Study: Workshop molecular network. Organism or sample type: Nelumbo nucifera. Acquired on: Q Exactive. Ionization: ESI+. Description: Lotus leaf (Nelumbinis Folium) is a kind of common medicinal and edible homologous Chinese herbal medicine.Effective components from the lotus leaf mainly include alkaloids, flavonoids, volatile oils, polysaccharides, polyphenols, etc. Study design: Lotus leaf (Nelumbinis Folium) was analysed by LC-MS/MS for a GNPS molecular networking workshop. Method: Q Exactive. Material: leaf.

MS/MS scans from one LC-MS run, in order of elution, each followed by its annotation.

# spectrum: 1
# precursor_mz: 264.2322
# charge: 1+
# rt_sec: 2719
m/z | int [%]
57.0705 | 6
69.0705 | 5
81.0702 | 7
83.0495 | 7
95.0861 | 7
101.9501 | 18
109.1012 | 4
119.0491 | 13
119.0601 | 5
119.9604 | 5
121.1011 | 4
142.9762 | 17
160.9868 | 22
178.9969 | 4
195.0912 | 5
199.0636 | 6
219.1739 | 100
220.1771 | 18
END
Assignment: The ion is C17H30NO+. Class: Benzene and substituted derivatives.
Assigned peaks: 57.0705 = C4H9+ | 69.0705 = C5H9+ | 81.0702 = C6H9+ | 83.0495 = C5H7O+ | 95.0861 = C7H11+ | 109.1012 = C8H13+ | 119.0491 = C8H7O+ | 121.1011 = C9H13+ | 219.1739 = C15H23O+ loss of C2H7N

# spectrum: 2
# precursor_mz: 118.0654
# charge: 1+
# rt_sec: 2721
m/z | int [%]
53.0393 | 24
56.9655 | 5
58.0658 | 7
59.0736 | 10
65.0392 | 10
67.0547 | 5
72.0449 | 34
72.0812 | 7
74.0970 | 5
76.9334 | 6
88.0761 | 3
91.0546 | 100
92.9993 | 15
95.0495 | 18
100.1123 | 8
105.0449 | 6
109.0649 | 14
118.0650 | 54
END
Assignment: The ion is C8H8N+.
Assigned peaks: 53.0393 = C4H5+ loss of C4H3N | 65.0392 = C5H5+ loss of C3H3N | 91.0546 = C7H7+ loss of HCN | 118.0650 = precursor

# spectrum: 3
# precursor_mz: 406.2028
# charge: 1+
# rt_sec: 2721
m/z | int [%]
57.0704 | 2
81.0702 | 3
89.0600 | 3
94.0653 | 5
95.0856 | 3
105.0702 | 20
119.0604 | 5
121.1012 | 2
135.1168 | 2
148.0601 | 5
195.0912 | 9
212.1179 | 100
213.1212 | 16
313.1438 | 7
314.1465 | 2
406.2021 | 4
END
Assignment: The ion is C26H24N5+. Class: Benzene and substituted derivatives.
Assigned peaks: 94.0653 = C6H8N+ | 105.0702 = C8H9+ | 119.0604 = C7H7N2+ | 195.0912 = C13H11N2+ | 212.1179 = C13H14N3+ | 406.2021 = precursor

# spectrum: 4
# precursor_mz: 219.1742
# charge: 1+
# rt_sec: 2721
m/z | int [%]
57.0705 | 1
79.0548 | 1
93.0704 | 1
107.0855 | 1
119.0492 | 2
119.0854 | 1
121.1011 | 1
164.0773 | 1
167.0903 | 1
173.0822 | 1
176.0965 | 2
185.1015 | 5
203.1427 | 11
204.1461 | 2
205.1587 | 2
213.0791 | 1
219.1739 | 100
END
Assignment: The ion is C15H23O+.
Chance of each structure for C15H24O2 [M+H-H2O]+: 3,5-Di-tert-butyl-4-hydroxybenzyl alcohol, CC(C)(C)c1cc(CO)cc(C(C)(C)C)c1O: 0.29 | 2,6-di-tert-butyl-4-methoxyphenol, COc1cc(C(C)(C)C)c(O)c(C(C)(C)C)c1: 0.05 | not listed: 0.66
Assigned peaks: 57.0705 = C4H9+ | 79.0548 = C6H7+ | 93.0704 = C7H9+ | 107.0855 = C8H11+ | 119.0492 = C8H7O+ | 119.0854 = C9H11+ | 121.1011 = C9H13+ loss of C6H10O | 203.1427 = C14H19O+ loss of CH4 | 205.1587 = C14H21O+ loss of CH2 | 219.1739 = precursor

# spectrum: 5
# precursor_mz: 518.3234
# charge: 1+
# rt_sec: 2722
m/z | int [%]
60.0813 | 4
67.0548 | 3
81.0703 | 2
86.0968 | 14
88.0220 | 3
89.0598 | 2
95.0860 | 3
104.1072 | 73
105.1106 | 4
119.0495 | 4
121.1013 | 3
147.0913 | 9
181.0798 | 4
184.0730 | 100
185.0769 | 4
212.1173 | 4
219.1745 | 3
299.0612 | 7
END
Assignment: lysophosphatidylcholine; LPC 18:3; C26H48NO7P; [M+H]+.
Assigned peaks: 60.0813 = C3H10N+ | 86.0968 = C5H12N+ | 104.1072 = C5H14NO+ | 119.0495 = C8H7O+ | 184.0730 = C5H15NO4P+

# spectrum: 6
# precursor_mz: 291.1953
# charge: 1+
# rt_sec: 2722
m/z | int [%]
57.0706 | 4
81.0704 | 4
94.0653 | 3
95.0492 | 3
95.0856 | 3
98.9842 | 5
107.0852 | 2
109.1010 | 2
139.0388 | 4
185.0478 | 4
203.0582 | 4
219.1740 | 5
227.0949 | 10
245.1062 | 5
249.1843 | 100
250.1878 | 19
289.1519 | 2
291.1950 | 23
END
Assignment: The ion is C18H27O3+.
Assigned peaks: 219.1740 = C15H23O+ loss of C3H4O2 | 249.1843 = C16H25O2+ loss of C2H2O | 291.1950 = precursor

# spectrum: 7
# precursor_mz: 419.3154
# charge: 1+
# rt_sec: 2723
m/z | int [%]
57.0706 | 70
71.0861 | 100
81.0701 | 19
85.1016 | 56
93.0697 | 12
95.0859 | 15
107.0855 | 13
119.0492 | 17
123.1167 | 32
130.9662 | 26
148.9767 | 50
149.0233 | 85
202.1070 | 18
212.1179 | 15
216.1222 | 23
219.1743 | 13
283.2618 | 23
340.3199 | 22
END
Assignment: The ion is C26H43O4+. Class: Benzene and substituted derivatives.
Chance of each structure for C26H42O4 [M+H]+: Maxacalcitol, C=C1C(=CC=C2CCCC3(C)C2CCC3C(C)OCCC(C)(C)O)CC(O)CC1O: 0.25 | Diisononyl phthalate, CC(C)CCCCCCOC(=O)c1ccccc1C(=O)OCCCCCCC(C)C: 0.08 | not listed: 0.67
Assigned peaks: 57.0706 = C4H9+ | 71.0861 = C5H11+ | 81.0701 = C6H9+ | 85.1016 = C6H13+ | 93.0697 = C7H9+ | 95.0859 = C7H11+ | 107.0855 = C8H11+ | 119.0492 = C8H7O+ | 123.1167 = C9H15+ | 149.0233 = C8H5O3+ | 219.1743 = C15H23O+

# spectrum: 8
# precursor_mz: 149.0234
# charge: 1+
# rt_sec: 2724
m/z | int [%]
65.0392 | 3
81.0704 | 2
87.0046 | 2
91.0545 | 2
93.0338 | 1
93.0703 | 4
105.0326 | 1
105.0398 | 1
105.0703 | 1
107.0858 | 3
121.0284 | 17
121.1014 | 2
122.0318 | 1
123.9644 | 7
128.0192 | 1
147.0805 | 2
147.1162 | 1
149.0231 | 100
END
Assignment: The ion is C8H5O3+.
Assigned peaks: 65.0392 = C5H5+ loss of C3O3 | 93.0338 = C6H5O+ loss of C2O2 | 121.0284 = C7H5O2+ loss of CO | 149.0231 = precursor

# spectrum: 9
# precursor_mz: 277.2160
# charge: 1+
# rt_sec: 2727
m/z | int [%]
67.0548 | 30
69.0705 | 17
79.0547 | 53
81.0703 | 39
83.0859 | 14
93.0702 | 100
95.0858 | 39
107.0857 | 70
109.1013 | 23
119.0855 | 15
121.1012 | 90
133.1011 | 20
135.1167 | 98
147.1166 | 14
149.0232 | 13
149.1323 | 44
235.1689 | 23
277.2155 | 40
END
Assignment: The ion is C18H29O2+.
Assigned peaks: 67.0548 = C5H7+ | 69.0705 = C5H9+ | 79.0547 = C6H7+ | 81.0703 = C6H9+ | 83.0859 = C6H11+ | 93.0702 = C7H9+ | 95.0858 = C7H11+ | 107.0857 = C8H11+ | 109.1013 = C8H13+ | 119.0855 = C9H11+ | 121.1012 = C9H13+ | 133.1011 = C10H13+ | 135.1167 = C10H15+ | 147.1166 = C11H15+ | 149.1323 = C11H17+ | 235.1689 = C15H23O2+ loss of C3H6 | 277.2155 = precursor

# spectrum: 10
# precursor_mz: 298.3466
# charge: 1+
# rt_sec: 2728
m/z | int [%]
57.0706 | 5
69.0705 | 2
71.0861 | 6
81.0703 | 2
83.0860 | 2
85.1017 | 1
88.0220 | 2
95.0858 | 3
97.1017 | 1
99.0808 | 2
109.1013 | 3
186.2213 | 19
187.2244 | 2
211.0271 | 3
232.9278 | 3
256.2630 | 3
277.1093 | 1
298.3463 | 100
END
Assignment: The ion is C20H44N+. Class: Organonitrogen compounds.
Assigned peaks: 57.0706 = C4H9+ | 69.0705 = C5H9+ | 71.0861 = C5H11+ | 83.0860 = C6H11+ | 85.1017 = C6H13+ | 97.1017 = C7H13+ | 186.2213 = C12H28N+ | 298.3463 = precursor

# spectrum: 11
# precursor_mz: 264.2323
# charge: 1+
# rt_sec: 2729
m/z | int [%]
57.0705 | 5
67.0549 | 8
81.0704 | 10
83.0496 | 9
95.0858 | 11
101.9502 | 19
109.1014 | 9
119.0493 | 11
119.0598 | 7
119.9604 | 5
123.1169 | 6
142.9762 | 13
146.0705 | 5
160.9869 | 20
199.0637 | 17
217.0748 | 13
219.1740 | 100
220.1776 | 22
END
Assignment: The ion is C17H30NO+.
Assigned peaks: 57.0705 = C4H9+ | 67.0549 = C5H7+ | 81.0704 = C6H9+ | 83.0496 = C5H7O+ | 95.0858 = C7H11+ | 109.1014 = C8H13+ | 119.0493 = C8H7O+ | 123.1169 = C9H15+ | 219.1740 = C15H23O+ loss of C2H7N

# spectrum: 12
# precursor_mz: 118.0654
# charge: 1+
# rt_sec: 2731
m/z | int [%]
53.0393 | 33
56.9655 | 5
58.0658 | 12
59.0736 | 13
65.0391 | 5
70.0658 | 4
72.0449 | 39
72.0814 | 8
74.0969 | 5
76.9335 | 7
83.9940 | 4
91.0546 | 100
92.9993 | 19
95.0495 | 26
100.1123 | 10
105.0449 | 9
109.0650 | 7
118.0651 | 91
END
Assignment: The ion is C8H8N+.
Assigned peaks: 53.0393 = C4H5+ loss of C4H3N | 65.0391 = C5H5+ loss of C3H3N | 91.0546 = C7H7+ loss of HCN | 118.0651 = precursor
